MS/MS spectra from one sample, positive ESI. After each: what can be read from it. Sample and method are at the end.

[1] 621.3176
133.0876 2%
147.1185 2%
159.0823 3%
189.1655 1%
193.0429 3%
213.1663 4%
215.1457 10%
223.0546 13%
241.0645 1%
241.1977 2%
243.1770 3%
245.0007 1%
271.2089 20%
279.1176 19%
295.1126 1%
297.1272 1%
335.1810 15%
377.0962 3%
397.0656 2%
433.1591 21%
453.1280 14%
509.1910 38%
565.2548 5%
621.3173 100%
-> Likely formula C33H50O7P2 ([M+H]+, ion C33H51O7P2+). Likely class: Benzene and substituted derivatives. Elutes at 985 s.
Chance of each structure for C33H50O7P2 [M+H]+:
  CC(C)(C)c1ccc(OP2OCC3(CO2)COP(=O)(Oc2ccc(C(C)(C)C)cc2C(C)(C)C)OC3)c(C(C)(C)C)c1 0.30
  CC(C)(C)c1ccc(OP2(=O)OCC3(CO2)COP(=O)(c2ccc(C(C)(C)C)cc2C(C)(C)C)OC3)c(C(C)(C)C)c1 (in silico) 0.04
  something else 0.66
Peaks:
  147.1185 C11H15+
  159.0823 C11H11O+
  213.1663 C16H21+
  215.1457 C15H19O+
  223.0546 C11H12O3P+
  241.1977 C18H25+
  243.1770 C17H23O+
  271.2089 C19H27O+
  279.1176 C15H20O3P+
  377.0962 C15H23O7P2+
  397.0656 C17H19O7P2+
  433.1591 C19H31O7P2+
  453.1280 C21H27O7P2+
  509.1910 C25H35O7P2+
  565.2548 C29H43O7P2+ (loss of C4H8)
  621.3173 precursor

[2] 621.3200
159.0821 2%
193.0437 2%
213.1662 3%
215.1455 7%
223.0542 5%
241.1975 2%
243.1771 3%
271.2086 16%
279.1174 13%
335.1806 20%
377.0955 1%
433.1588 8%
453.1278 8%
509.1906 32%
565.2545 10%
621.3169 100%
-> Likely formula C33H50O7P2 ([M+H]+, ion C33H51O7P2+). Elutes at 1061 s.
Chance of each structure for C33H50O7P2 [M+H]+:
  CC(C)(C)c1ccc(OP2OCC3(CO2)COP(=O)(Oc2ccc(C(C)(C)C)cc2C(C)(C)C)OC3)c(C(C)(C)C)c1 0.30
  CC(C)(C)c1ccc(OP2(=O)OCC3(CO2)COP(=O)(c2ccc(C(C)(C)C)cc2C(C)(C)C)OC3)c(C(C)(C)C)c1 (in silico) 0.04
  something else 0.66
Peaks:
  159.0821 C11H11O+
  213.1662 C16H21+
  215.1455 C15H19O+
  223.0542 C11H12O3P+
  241.1975 C18H25+
  243.1771 C17H23O+
  271.2086 C19H27O+
  279.1174 C15H20O3P+
  433.1588 C19H31O7P2+
  453.1278 C21H27O7P2+
  509.1906 C25H35O7P2+
  565.2545 C29H43O7P2+ (loss of C4H8)
  621.3169 precursor

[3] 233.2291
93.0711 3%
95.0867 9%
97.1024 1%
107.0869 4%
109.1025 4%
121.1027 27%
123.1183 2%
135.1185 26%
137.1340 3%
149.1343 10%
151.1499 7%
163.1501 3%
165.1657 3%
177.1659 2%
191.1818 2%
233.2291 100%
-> Composition C17H29+; not identified further. Elutes at 982 s.
Chance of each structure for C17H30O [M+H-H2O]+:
  heptadeca-7,9,12-trien-6-ol, CCCCC=CCC=CC=CC(O)CCCCC 0.13
  C=CCCCCCC(O)C=CC=CCCCCC (in silico) 0.04
  something else 0.83
Peaks:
  93.0711 C7H9+
  95.0867 C7H11+
  107.0869 C8H11+
  109.1025 C8H13+
  121.1027 C9H13+
  123.1183 C9H15+
  135.1185 C10H15+ (loss of C7H14)
  137.1340 C10H17+ (loss of C7H12)
  149.1343 C11H17+ (loss of C6H12)
  151.1499 C11H19+ (loss of C6H10)
  163.1501 C12H19+ (loss of C5H10)
  165.1657 C12H21+ (loss of C5H8)
  177.1659 C13H21+ (loss of C4H8)
  191.1818 C14H23+ (loss of C3H6)
  233.2291 precursor

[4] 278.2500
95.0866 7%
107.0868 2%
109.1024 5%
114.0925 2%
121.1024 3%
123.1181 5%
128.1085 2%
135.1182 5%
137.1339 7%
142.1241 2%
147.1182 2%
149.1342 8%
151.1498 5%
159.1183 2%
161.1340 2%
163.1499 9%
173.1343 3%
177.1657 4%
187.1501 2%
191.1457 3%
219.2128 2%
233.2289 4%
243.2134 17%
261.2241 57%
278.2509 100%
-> Composition C18H32NO+; not identified further. Elutes at 880 s.
Peaks:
  95.0866 C7H11+
  107.0868 C8H11+
  109.1024 C8H13+
  121.1024 C9H13+
  123.1181 C9H15+
  135.1182 C10H15+
  137.1339 C10H17+
  149.1342 C11H17+
  151.1498 C11H19+
  163.1499 C12H19+
  177.1657 C13H21+
  191.1457 C13H19O+ (loss of C5H13N)
  219.2128 C16H27+ (loss of C2H5NO)
  233.2289 C17H29+ (loss of CH3NO)
  243.2134 C18H27+ (loss of H2O + NH3)
  261.2241 C18H29O+ (loss of NH3)
  278.2509 precursor

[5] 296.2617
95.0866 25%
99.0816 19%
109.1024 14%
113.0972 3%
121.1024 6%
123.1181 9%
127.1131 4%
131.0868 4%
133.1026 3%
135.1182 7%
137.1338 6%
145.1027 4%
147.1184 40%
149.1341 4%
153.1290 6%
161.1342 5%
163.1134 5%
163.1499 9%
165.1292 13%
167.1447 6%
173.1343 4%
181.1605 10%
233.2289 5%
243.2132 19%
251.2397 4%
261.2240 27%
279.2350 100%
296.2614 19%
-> Composition C18H34NO2+; not identified further. Elutes at 783 s.
Peaks:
  95.0866 C7H11+
  99.0816 C6H11O+
  109.1024 C8H13+
  121.1024 C9H13+
  123.1181 C9H15+
  135.1182 C10H15+
  137.1338 C10H17+
  145.1027 C11H13+
  147.1184 C11H15+
  149.1341 C11H17+
  153.1290 C10H17O+
  161.1342 C12H17+
  163.1499 C12H19+
  165.1292 C11H17O+
  167.1447 C11H19O+
  181.1605 C12H21O+
  233.2289 C17H29+ (loss of CH5NO2)
  243.2132 C18H27+ (loss of 2 H2O + NH3)
  251.2397 C17H31O+ (loss of CH3NO)
  261.2240 C18H29O+ (loss of H2O + NH3)
  279.2350 C18H31O2+ (loss of NH3)
  296.2614 precursor

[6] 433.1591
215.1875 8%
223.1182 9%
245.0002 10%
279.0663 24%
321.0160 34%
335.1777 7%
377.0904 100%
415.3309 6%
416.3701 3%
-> No confident match or formula. Elutes at 957 s.

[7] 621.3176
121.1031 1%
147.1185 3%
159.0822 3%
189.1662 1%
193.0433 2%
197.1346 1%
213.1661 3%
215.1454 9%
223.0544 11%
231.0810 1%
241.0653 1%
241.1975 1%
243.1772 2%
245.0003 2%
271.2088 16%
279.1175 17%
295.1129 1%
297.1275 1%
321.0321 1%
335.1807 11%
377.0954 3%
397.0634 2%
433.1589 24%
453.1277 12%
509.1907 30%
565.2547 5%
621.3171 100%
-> Likely formula C33H50O7P2 ([M+H]+, ion C33H51O7P2+). Likely class: Benzene and substituted derivatives. Elutes at 795 s.
Chance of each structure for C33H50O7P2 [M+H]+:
  CC(C)(C)c1ccc(OP2OCC3(CO2)COP(=O)(Oc2ccc(C(C)(C)C)cc2C(C)(C)C)OC3)c(C(C)(C)C)c1 0.30
  CC(C)(C)c1ccc(OP2(=O)OCC3(CO2)COP(=O)(c2ccc(C(C)(C)C)cc2C(C)(C)C)OC3)c(C(C)(C)C)c1 (in silico) 0.04
  something else 0.66
Peaks:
  147.1185 C11H15+
  159.0822 C11H11O+
  213.1661 C16H21+
  215.1454 C15H19O+
  223.0544 C11H12O3P+
  231.0810 C10H16O4P+
  241.1975 C18H25+
  243.1772 C17H23O+
  245.0003 C5H11O7P2+
  271.2088 C19H27O+
  279.1175 C15H20O3P+
  295.1129 C15H20O4P+
  297.1275 C15H22O4P+
  377.0954 C15H23O7P2+
  397.0634 C17H19O7P2+
  433.1589 C19H31O7P2+
  453.1277 C21H27O7P2+
  509.1907 C25H35O7P2+
  565.2547 C29H43O7P2+ (loss of C4H8)
  621.3171 precursor

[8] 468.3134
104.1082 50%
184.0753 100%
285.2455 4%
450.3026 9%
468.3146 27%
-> Lipid: LPC 14:0 (C22H46NO7P, [M+H]+). The spectrum gives chain length, not branching or attachment site. Elutes at 787 s.
Peaks:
  104.1082 C5H14NO+
  184.0753 C5H15NO4P+
  450.3026 C22H45NO6P+ (loss of H2O)
  468.3146 precursor

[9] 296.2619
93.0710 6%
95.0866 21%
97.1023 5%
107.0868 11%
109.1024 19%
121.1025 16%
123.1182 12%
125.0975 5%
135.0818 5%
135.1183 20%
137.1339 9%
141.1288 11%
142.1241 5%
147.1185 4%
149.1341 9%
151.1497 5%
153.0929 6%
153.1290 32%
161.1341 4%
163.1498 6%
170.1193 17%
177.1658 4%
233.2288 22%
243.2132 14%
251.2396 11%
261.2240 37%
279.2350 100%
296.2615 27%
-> Composition C18H34NO2+; not identified further. Elutes at 929 s.
Peaks:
  93.0710 C7H9+
  95.0866 C7H11+
  97.1023 C7H13+
  107.0868 C8H11+
  109.1024 C8H13+
  121.1025 C9H13+
  123.1182 C9H15+
  125.0975 C8H13O+
  135.0818 C9H11O+
  135.1183 C10H15+
  137.1339 C10H17+
  141.1288 C9H17O+
  142.1241 C8H16NO+
  147.1185 C11H15+
  149.1341 C11H17+
  151.1497 C11H19+
  153.0929 C9H13O2+
  153.1290 C10H17O+
  161.1341 C12H17+
  163.1498 C12H19+
  170.1193 C9H16NO2+
  233.2288 C17H29+ (loss of CH5NO2)
  243.2132 C18H27+ (loss of 2 H2O + NH3)
  251.2396 C17H31O+ (loss of CH3NO)
  261.2240 C18H29O+ (loss of H2O + NH3)
  279.2350 C18H31O2+ (loss of NH3)
  296.2615 precursor

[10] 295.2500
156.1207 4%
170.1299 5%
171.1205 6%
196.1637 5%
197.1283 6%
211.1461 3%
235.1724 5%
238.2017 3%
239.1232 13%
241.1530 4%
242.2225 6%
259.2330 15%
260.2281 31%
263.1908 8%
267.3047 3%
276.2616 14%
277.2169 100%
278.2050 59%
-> No annotation. Elutes at 805 s.

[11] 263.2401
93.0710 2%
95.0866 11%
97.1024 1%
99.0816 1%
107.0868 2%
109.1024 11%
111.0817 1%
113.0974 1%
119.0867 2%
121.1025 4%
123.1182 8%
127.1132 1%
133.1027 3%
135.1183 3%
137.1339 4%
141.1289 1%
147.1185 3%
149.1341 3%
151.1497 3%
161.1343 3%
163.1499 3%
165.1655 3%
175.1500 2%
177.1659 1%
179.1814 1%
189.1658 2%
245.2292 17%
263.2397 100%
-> Composition C18H31O+; not identified further. Elutes at 800 s.
Peaks:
  93.0710 C7H9+
  95.0866 C7H11+
  97.1024 C7H13+
  99.0816 C6H11O+
  107.0868 C8H11+
  109.1024 C8H13+
  111.0817 C7H11O+
  113.0974 C7H13O+
  119.0867 C9H11+
  121.1025 C9H13+
  123.1182 C9H15+
  127.1132 C8H15O+
  133.1027 C10H13+
  135.1183 C10H15+
  137.1339 C10H17+
  141.1289 C9H17O+
  147.1185 C11H15+
  149.1341 C11H17+
  151.1497 C11H19+
  161.1343 C12H17+
  163.1499 C12H19+
  165.1655 C12H21+ (loss of C6H10O)
  175.1500 C13H19+ (loss of C5H12O)
  177.1659 C13H21+ (loss of C5H10O)
  179.1814 C13H23+ (loss of C5H8O)
  189.1658 C14H21+ (loss of C4H10O)
  245.2292 C18H29+ (loss of H2O)
  263.2397 precursor

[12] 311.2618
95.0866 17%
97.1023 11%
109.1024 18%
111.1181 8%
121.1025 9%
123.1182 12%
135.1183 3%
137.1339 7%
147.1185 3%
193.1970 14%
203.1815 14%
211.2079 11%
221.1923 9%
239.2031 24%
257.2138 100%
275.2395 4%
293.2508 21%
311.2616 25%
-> Tentative composition C19H35O3+. Elutes at 901 s.
Peaks:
  95.0866 C7H11+
  97.1023 C7H13+
  109.1024 C8H13+
  111.1181 C8H15+
  121.1025 C9H13+
  123.1182 C9H15+
  137.1339 C10H17+
  193.1970 C14H25+
  211.2079 C14H27O+
  221.1923 C15H25O+ (loss of C4H10O2)
  239.2031 C15H27O2+ (loss of C4H8O)
  257.2138 C15H29O3+ (loss of C4H6)
  275.2395 C19H31O+ (loss of 2 H2O)
  293.2508 C19H33O2+ (loss of H2O)
  311.2616 precursor

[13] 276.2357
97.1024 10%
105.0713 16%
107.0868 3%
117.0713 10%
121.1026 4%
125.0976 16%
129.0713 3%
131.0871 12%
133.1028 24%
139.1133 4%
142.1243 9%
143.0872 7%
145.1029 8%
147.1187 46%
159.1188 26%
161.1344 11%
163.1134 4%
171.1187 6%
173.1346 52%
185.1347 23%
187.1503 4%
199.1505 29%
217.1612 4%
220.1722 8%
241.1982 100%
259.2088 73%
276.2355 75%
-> Composition C18H30NO+; not identified further. Elutes at 1012 s.
Peaks:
  97.1024 C7H13+
  105.0713 C8H9+
  117.0713 C9H9+
  125.0976 C8H13O+
  131.0871 C10H11+
  133.1028 C10H13+
  139.1133 C9H15O+
  142.1243 C8H16NO+
  143.0872 C11H11+
  145.1029 C11H13+
  147.1187 C11H15+
  159.1188 C12H15+
  161.1344 C12H17+
  173.1346 C13H17+
  187.1503 C14H19+ (loss of C4H11NO)
  199.1505 C15H19+ (loss of C3H11NO)
  220.1722 C14H22NO+ (loss of C4H8)
  241.1982 C18H25+ (loss of H2O + NH3)
  259.2088 C18H27O+ (loss of NH3)
  276.2355 precursor

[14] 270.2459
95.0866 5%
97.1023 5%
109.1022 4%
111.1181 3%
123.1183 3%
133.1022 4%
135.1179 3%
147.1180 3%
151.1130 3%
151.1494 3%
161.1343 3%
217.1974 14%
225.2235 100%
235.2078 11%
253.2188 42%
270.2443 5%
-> Composition C16H32NO2+; not identified further. Elutes at 980 s.
Peaks:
  95.0866 C7H11+
  97.1023 C7H13+
  133.1022 C10H13+
  217.1974 C16H25+ (loss of 2 H2O + NH3)
  225.2235 C15H29O+ (loss of CH3NO)
  235.2078 C16H27O+ (loss of H2O + NH3)
  253.2188 C16H29O2+ (loss of NH3)
  270.2443 precursor

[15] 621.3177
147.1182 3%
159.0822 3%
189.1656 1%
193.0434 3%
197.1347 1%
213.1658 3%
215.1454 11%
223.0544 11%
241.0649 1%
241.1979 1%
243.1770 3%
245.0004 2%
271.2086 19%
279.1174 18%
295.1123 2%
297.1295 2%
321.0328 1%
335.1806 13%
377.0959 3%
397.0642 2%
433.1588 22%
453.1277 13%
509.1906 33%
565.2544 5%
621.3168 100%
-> Likely formula C33H50O7P2 ([M+H]+, ion C33H51O7P2+). Likely class: Benzene and substituted derivatives. Elutes at 860 s.
Chance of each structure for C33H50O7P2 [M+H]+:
  CC(C)(C)c1ccc(OP2OCC3(CO2)COP(=O)(Oc2ccc(C(C)(C)C)cc2C(C)(C)C)OC3)c(C(C)(C)C)c1 0.30
  CC(C)(C)c1ccc(OP2(=O)OCC3(CO2)COP(=O)(c2ccc(C(C)(C)C)cc2C(C)(C)C)OC3)c(C(C)(C)C)c1 (in silico) 0.04
  something else 0.66
Peaks:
  147.1182 C11H15+
  159.0822 C11H11O+
  213.1658 C16H21+
  215.1454 C15H19O+
  223.0544 C11H12O3P+
  243.1770 C17H23O+
  245.0004 C5H11O7P2+
  271.2086 C19H27O+
  279.1174 C15H20O3P+
  377.0959 C15H23O7P2+
  397.0642 C17H19O7P2+
  433.1588 C19H31O7P2+
  453.1277 C21H27O7P2+
  509.1906 C25H35O7P2+
  565.2544 C29H43O7P2+ (loss of C4H8)
  621.3168 precursor

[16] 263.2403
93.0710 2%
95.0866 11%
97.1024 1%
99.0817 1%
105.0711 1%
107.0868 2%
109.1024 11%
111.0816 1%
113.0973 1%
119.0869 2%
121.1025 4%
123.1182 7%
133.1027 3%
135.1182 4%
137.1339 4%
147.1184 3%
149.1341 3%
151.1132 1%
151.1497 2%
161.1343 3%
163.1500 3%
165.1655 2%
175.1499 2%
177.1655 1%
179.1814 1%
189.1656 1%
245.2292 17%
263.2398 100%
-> Composition C18H31O+; not identified further. Likely class: Fatty Acyls. Elutes at 866 s.
Peaks:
  93.0710 C7H9+
  95.0866 C7H11+
  97.1024 C7H13+
  99.0817 C6H11O+
  105.0711 C8H9+
  107.0868 C8H11+
  109.1024 C8H13+
  111.0816 C7H11O+
  113.0973 C7H13O+
  119.0869 C9H11+
  121.1025 C9H13+
  123.1182 C9H15+
  133.1027 C10H13+
  135.1182 C10H15+
  137.1339 C10H17+
  147.1184 C11H15+
  149.1341 C11H17+
  151.1132 C10H15O+
  151.1497 C11H19+
  161.1343 C12H17+
  163.1500 C12H19+
  165.1655 C12H21+ (loss of C6H10O)
  175.1499 C13H19+ (loss of C5H12O)
  177.1655 C13H21+ (loss of C5H10O)
  179.1814 C13H23+ (loss of C5H8O)
  189.1656 C14H21+ (loss of C4H10O)
  245.2292 C18H29+ (loss of H2O)
  263.2398 precursor

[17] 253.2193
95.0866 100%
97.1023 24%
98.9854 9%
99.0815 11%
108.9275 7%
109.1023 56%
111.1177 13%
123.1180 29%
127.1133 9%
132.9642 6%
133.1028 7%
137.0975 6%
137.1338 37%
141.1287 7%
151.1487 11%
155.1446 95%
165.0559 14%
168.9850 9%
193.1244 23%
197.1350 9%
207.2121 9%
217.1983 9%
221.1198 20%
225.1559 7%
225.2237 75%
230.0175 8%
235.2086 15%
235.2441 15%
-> Composition C16H29O2+; not identified further. Elutes at 987 s.
Peaks:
  95.0866 C7H11+
  97.1023 C7H13+
  99.0815 C6H11O+
  109.1023 C8H13+
  111.1177 C8H15+
  123.1180 C9H15+
  127.1133 C8H15O+
  133.1028 C10H13+
  137.0975 C9H13O+
  137.1338 C10H17+
  141.1287 C9H17O+
  151.1487 C11H19+
  155.1446 C10H19O+ (loss of C6H10O)
  207.2121 C15H27+ (loss of CH2O2)
  217.1983 C16H25+ (loss of 2 H2O)
  225.2237 C15H29O+ (loss of CO)
  235.2086 C16H27O+ (loss of H2O)

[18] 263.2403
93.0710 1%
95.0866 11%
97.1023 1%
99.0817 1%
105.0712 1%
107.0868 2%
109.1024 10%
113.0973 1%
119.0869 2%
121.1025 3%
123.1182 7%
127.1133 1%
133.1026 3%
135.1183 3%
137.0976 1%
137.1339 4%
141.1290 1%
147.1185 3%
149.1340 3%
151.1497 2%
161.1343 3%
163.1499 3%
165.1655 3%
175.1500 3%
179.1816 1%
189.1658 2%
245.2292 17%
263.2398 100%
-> Composition C18H31O+; not identified further. Likely class: Fatty Acyls. Elutes at 930 s.
Peaks:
  93.0710 C7H9+
  95.0866 C7H11+
  97.1023 C7H13+
  99.0817 C6H11O+
  105.0712 C8H9+
  107.0868 C8H11+
  109.1024 C8H13+
  113.0973 C7H13O+
  119.0869 C9H11+
  121.1025 C9H13+
  123.1182 C9H15+
  127.1133 C8H15O+
  133.1026 C10H13+
  135.1183 C10H15+
  137.0976 C9H13O+
  137.1339 C10H17+
  141.1290 C9H17O+
  147.1185 C11H15+
  149.1340 C11H17+
  151.1497 C11H19+
  161.1343 C12H17+
  163.1499 C12H19+
  165.1655 C12H21+ (loss of C6H10O)
  175.1500 C13H19+ (loss of C5H12O)
  179.1816 C13H23+ (loss of C5H8O)
  189.1658 C14H21+ (loss of C4H10O)
  245.2292 C18H29+ (loss of H2O)
  263.2398 precursor

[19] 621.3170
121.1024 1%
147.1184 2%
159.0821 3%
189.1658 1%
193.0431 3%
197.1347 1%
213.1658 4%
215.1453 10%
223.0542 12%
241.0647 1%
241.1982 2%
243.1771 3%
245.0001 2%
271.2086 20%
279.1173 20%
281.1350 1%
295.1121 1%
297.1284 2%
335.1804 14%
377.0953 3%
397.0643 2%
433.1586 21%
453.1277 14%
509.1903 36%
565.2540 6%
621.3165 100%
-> Likely formula C33H50O7P2 ([M+H]+, ion C33H51O7P2+). Likely class: Benzene and substituted derivatives. Elutes at 924 s.
Chance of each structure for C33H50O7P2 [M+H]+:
  CC(C)(C)c1ccc(OP2OCC3(CO2)COP(=O)(Oc2ccc(C(C)(C)C)cc2C(C)(C)C)OC3)c(C(C)(C)C)c1 0.30
  CC(C)(C)c1ccc(OP2(=O)OCC3(CO2)COP(=O)(c2ccc(C(C)(C)C)cc2C(C)(C)C)OC3)c(C(C)(C)C)c1 (in silico) 0.04
  something else 0.66
Peaks:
  147.1184 C11H15+
  159.0821 C11H11O+
  213.1658 C16H21+
  215.1453 C15H19O+
  223.0542 C11H12O3P+
  241.1982 C18H25+
  243.1771 C17H23O+
  245.0001 C5H11O7P2+
  271.2086 C19H27O+
  279.1173 C15H20O3P+
  297.1284 C15H22O4P+
  377.0953 C15H23O7P2+
  397.0643 C17H19O7P2+
  433.1586 C19H31O7P2+
  453.1277 C21H27O7P2+
  509.1903 C25H35O7P2+
  565.2540 C29H43O7P2+ (loss of C4H8)
  621.3165 precursor

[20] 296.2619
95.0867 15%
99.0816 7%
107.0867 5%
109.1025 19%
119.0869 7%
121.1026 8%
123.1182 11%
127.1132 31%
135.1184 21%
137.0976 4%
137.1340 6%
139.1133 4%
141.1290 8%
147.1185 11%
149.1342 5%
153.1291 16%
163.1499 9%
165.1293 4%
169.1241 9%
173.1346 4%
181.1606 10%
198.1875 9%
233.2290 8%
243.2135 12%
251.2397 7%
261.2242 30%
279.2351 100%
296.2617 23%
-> Composition C18H34NO2+; not identified further. Elutes at 866 s.
Peaks:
  95.0867 C7H11+
  99.0816 C6H11O+
  107.0867 C8H11+
  109.1025 C8H13+
  119.0869 C9H11+
  121.1026 C9H13+
  123.1182 C9H15+
  127.1132 C8H15O+
  135.1184 C10H15+
  137.1340 C10H17+
  141.1290 C9H17O+
  147.1185 C11H15+
  149.1342 C11H17+
  153.1291 C10H17O+
  163.1499 C12H19+
  165.1293 C11H17O+
  169.1241 C10H17O2+
  181.1606 C12H21O+
  198.1875 C12H24NO+ (loss of C6H10O)
  233.2290 C17H29+ (loss of CH5NO2)
  243.2135 C18H27+ (loss of 2 H2O + NH3)
  251.2397 C17H31O+ (loss of CH3NO)
  261.2242 C18H29O+ (loss of H2O + NH3)
  279.2351 C18H31O2+ (loss of NH3)
  296.2617 precursor

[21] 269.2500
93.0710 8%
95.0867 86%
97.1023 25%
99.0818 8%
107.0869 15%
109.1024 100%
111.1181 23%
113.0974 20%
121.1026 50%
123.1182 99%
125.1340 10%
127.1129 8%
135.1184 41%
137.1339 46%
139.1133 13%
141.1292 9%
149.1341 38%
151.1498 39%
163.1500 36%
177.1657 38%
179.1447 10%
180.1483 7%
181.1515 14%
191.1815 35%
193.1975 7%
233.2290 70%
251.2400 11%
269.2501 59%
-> Likely formula C17H32O2 ([M+H]+, ion C17H33O2+). Elutes at 1004 s.
Peaks:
  93.0710 C7H9+
  95.0867 C7H11+
  97.1023 C7H13+
  99.0818 C6H11O+
  107.0869 C8H11+
  109.1024 C8H13+
  111.1181 C8H15+
  113.0974 C7H13O+
  121.1026 C9H13+
  123.1182 C9H15+
  125.1340 C9H17+
  127.1129 C8H15O+
  135.1184 C10H15+
  137.1339 C10H17+
  139.1133 C9H15O+
  141.1292 C9H17O+
  151.1498 C11H19+
  191.1815 C14H23+ (loss of C3H10O2)
  193.1975 C14H25+ (loss of C3H8O2)
  233.2290 C17H29+ (loss of 2 H2O)
  251.2400 C17H31O+ (loss of H2O)
  269.2501 precursor

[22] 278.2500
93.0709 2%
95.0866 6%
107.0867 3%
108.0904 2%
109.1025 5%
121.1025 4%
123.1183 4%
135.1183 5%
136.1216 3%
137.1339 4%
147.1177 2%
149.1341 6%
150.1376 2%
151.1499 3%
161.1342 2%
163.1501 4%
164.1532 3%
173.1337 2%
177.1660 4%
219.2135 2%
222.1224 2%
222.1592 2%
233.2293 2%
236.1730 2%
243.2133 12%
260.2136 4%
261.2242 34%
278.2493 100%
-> Composition C18H32NO+; not identified further. Elutes at 764 s.
Peaks:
  93.0709 C7H9+
  95.0866 C7H11+
  107.0867 C8H11+
  109.1025 C8H13+
  121.1025 C9H13+
  123.1183 C9H15+
  135.1183 C10H15+
  137.1339 C10H17+
  147.1177 C11H15+
  149.1341 C11H17+
  151.1499 C11H19+
  161.1342 C12H17+
  163.1501 C12H19+
  177.1660 C13H21+
  219.2135 C16H27+ (loss of C2H5NO)
  233.2293 C17H29+ (loss of CH3NO)
  243.2133 C18H27+ (loss of H2O + NH3)
  261.2242 C18H29O+ (loss of NH3)
  278.2493 precursor

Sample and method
Species: Mus musculus
Mass spectrometer: LTQ Orbitrap Velos
Preparation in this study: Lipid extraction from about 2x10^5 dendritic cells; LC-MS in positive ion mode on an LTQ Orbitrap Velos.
Treatment: mock inoculum
Material: dendritic cells
Time: 4 h
Method: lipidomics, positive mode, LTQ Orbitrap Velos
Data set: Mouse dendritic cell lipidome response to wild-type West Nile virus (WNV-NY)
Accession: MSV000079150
